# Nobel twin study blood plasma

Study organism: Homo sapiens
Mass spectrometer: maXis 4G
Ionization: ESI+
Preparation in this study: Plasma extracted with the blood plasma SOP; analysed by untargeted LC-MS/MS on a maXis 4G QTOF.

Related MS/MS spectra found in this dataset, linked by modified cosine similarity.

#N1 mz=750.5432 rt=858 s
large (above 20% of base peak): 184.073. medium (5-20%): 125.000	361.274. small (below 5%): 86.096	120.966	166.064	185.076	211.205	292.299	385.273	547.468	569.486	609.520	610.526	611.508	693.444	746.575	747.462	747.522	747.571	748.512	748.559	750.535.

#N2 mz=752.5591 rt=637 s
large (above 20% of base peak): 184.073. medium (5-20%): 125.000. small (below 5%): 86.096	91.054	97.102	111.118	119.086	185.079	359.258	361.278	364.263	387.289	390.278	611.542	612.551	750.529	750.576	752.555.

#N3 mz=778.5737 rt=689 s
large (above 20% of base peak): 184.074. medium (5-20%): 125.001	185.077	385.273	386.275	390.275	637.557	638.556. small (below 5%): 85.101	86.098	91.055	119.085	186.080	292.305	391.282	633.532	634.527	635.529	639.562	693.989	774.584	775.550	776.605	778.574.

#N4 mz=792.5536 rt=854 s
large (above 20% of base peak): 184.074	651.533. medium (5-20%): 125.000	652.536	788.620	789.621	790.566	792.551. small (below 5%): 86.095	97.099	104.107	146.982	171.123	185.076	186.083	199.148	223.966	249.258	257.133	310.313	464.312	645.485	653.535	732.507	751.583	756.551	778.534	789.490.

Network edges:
N2 = N1 +H2 (2.016)
N3 = N1 +C2H4 (28.031)
N4 = N2 +C2O (39.994)

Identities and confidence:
N1: Likely formula C43H76NO7P ([M+H]+, ion C43H77NO7P+). Likely class: Glycerophospholipids.
N2: Ion formula C43H79NO7P+; adduct and structure open. Likely class: Glycerophospholipids.
N3: Ion formula C45H81NO7P+; adduct and structure open.
N4: Ion formula C45H79NO8P+; adduct and structure open. Likely class: Glycerophospholipids.
